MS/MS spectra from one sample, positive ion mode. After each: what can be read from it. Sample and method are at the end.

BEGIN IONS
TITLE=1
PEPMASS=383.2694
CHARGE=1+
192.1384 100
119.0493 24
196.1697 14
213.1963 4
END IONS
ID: Assigned ions: 213.1963 C12H25N2O+, 196.1697 C12H22NO+, 192.1384 C12H18NO+, 119.0493 C8H7O+. Composition C24H35N2O2+; not identified further. Class: Benzene and substituted derivatives. (p = 0.99). Elutes at 482 s.

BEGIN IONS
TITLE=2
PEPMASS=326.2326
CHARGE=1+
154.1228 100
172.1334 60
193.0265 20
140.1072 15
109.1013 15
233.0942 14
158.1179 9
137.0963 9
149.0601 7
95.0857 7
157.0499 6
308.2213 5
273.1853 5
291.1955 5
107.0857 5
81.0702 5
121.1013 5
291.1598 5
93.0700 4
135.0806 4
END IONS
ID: Assigned ions: 172.1334 C9H18NO2+, 154.1228 C9H16NO+, 140.1072 C8H14NO+. Composition C18H32NO4+; not identified further. (p = 1.00). Elutes at 482 s.

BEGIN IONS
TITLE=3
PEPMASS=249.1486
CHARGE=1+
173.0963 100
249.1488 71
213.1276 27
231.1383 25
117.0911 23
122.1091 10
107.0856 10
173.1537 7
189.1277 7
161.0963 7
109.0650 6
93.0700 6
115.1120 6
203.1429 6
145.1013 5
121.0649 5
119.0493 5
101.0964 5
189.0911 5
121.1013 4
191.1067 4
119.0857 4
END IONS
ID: Composition C15H21O3+; not identified further. (p = 1.00). Elutes at 483 s.

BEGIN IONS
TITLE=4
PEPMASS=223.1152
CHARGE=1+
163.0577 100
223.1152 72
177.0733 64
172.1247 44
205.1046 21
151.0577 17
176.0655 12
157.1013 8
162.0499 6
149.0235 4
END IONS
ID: Main product ions: 205.1046 C13H17S+, 177.0733 C11H13S+, 163.0577 C10H11S+. Composition C13H19OS+; not identified further. Class: Thiophenols. (p = 1.00). Elutes at 484 s.

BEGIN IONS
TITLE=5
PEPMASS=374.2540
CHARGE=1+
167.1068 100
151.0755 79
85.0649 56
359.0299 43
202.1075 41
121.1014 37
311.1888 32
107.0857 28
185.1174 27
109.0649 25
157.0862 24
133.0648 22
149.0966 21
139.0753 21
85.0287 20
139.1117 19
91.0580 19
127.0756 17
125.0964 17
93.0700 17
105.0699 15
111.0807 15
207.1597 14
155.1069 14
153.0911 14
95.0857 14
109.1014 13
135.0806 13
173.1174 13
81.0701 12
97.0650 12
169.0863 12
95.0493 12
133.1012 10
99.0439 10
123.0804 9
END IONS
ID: Fragments: 202.1075 C9H16NO4+, 167.1068 C10H15O2+, 151.0755 C9H11O2+, 121.1014 C9H13+, 107.0857 C8H11+, 85.0649 C5H9O+. Composition C19H36NO6+; not identified further. (p = 0.99). Elutes at 485 s.

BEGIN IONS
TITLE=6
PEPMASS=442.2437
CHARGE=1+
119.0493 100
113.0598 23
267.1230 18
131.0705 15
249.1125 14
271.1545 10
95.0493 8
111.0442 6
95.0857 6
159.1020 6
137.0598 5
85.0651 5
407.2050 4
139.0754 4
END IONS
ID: Main product ions: 119.0493 C8H7O+, 113.0598 C6H9O2+. C22H36NO8+; most likely C22H32O8 as [M+NH4]+. No structure assigned. (p = 0.99). Elutes at 486 s.

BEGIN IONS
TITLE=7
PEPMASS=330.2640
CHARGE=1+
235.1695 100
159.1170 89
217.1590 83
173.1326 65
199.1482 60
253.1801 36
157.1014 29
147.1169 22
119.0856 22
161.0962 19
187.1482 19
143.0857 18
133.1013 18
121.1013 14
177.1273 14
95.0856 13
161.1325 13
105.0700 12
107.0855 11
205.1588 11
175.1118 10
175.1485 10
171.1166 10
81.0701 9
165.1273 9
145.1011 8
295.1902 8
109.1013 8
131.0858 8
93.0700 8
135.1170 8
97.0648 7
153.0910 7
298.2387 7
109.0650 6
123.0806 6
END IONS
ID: Main product ions: 235.1695 C15H23O2+, 217.1590 C15H21O+, 159.1170 C12H15+. C18H36NO4+; most likely C18H32O4 as [M+NH4]+. No structure assigned. (p = 0.90). Elutes at 487 s.

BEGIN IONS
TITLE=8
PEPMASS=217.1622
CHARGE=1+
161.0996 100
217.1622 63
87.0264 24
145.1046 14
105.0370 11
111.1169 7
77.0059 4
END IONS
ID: Peaks explained: 161.0996 C8H17OS+, 87.0264 C4H7S+. Formula only (level 4): ion C12H25OS+; adduct uncertain. Elutes at 489 s.

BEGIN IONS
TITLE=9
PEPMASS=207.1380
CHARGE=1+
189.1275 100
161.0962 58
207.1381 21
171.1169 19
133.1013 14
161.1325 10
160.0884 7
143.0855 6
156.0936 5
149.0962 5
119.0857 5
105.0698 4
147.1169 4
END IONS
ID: Peaks explained: 189.1275 C13H17O+, 171.1169 C13H15+, 161.1325 C12H17+, 161.0962 C11H13O+, 143.0855 C11H11+, 133.1013 C10H13+. C13H19O2+; most likely C13H18O2 as [M+H]+. No structure assigned. (p = 0.88). Elutes at 491 s.

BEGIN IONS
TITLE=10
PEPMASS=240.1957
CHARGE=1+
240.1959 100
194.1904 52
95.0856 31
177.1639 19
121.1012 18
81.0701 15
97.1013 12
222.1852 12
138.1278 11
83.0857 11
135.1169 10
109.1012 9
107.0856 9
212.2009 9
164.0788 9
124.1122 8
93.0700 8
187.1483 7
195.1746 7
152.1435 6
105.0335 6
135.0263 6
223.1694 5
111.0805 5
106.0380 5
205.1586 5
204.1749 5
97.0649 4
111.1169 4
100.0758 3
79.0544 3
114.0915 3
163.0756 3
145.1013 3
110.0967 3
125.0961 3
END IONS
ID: Main product ions: 194.1904 C13H24N+, 177.1639 C13H21+, 121.1012 C9H13+, 95.0856 C7H11+. Composition C14H26NO2+; not identified further. (p = 1.00). Elutes at 492 s.

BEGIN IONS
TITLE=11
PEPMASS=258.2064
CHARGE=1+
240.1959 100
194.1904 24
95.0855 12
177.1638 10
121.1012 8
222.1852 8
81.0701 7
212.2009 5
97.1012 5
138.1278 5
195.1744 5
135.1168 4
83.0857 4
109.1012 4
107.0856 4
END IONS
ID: Peaks explained: 240.1959 C14H26NO2+, 194.1904 C13H24N+, 95.0855 C7H11+. C14H28NO3+; most likely C14H27NO3 as [M+H]+. No structure assigned. Class: Fatty Acyls. (p = 1.00). Elutes at 492 s.
Chance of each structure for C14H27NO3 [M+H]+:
- 14-amino-14-oxotetradecanoic acid, NC(=O)CCCCCCCCCCCCC(=O)O (in silico) (0.12)
- 14-amino-7-oxotetradecanoic acid, NCCCCCCCC(=O)CCCCCC(=O)O (0.06)
- other (0.82)

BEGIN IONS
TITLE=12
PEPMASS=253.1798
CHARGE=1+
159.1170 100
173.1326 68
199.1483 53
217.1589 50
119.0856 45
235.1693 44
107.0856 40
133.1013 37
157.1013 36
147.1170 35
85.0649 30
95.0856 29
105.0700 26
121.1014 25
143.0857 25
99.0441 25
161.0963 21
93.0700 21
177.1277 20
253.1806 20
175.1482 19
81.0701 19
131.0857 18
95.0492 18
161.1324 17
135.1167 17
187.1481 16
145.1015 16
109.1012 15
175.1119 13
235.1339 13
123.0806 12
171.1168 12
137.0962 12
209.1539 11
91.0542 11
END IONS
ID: Fragment formulas: 235.1693 C15H23O2+, 217.1589 C15H21O+, 199.1483 C15H19+, 173.1326 C13H17+, 159.1170 C12H15+, 119.0856 C9H11+. Composition C15H25O3+; not identified further. (p = 1.00). Elutes at 494 s.

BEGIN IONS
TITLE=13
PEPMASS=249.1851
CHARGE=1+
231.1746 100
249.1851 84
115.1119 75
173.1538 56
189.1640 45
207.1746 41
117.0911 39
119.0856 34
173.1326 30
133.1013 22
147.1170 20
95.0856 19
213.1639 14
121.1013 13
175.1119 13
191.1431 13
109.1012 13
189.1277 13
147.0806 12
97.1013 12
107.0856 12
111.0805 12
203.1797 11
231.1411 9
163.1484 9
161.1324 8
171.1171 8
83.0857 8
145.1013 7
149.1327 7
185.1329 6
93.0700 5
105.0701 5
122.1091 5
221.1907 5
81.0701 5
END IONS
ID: Assigned ions: 231.1746 C16H23O+, 115.1119 C7H15O+. Composition C16H25O2+; not identified further. Class: Prenol lipids. (p = 1.00). Elutes at 496 s.

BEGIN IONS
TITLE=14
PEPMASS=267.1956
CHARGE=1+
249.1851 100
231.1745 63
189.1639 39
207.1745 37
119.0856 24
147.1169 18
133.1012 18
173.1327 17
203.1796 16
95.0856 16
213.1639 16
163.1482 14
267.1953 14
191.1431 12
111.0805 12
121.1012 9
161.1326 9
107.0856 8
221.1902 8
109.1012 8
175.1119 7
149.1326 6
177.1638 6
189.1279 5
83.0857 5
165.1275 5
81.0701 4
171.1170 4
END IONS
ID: Peaks explained: 249.1851 C16H25O2+, 231.1745 C16H23O+, 189.1639 C14H21+. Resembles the [M+H-H2O]+ spectrum of 12,15-dihydroxy-7-methyl-8-oxabicyclo[11.3.0]hexadeca-2,10-dien-9-one (CC1CCCC=CC2CC(O)CC2C(O)C=CC(=O)O1, m/z 263.1642); the precursor differs by +H4. 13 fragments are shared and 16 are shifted. That gives C16H27O3+. The scaffold is a hypothesis. Elutes at 496 s.

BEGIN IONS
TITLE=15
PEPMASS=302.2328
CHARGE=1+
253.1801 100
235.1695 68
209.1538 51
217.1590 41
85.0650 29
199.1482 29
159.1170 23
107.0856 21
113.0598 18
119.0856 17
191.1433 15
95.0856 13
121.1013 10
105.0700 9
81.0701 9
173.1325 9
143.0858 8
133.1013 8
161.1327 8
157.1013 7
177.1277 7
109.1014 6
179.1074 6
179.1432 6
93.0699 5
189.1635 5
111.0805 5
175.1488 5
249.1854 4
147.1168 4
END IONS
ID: Composition C16H32NO4+; not identified further. (p = 0.99). Elutes at 497 s.

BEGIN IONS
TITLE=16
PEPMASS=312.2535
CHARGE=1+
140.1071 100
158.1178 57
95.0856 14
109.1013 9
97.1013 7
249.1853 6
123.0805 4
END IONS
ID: Main product ions: 158.1178 C8H16NO2+, 140.1071 C8H14NO+, 95.0856 C7H11+. Composition C18H34NO3+; not identified further. (p = 0.99). Elutes at 498 s.

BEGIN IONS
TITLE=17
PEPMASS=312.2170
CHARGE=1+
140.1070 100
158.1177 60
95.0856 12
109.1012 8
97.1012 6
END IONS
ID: Peaks explained: 158.1177 C8H16NO2+, 140.1070 C8H14NO+. Composition C17H30NO4+; not identified further. (p = 1.00). Elutes at 499 s.

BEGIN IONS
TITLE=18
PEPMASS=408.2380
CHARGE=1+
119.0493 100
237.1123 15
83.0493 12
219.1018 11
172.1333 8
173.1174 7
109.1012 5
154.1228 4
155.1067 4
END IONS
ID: Fragments: 237.1123 C13H17O4+, 219.1018 C13H15O3+, 173.1174 C9H17O3+, 172.1333 C9H18NO2+, 119.0493 C8H7O+, 83.0493 C5H7O+. Composition C22H34NO6+; not identified further. (p = 1.00). Elutes at 499 s.

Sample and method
Source given for the study: environmental samples
Acquired on: Q Exactive
Study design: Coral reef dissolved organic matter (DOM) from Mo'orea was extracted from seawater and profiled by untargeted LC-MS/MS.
Material: seawater DOM (PPL extract)
Method: Q Exactive LC-MS/MS, PPL extract
Setting: coral reef, Mo'orea
Study: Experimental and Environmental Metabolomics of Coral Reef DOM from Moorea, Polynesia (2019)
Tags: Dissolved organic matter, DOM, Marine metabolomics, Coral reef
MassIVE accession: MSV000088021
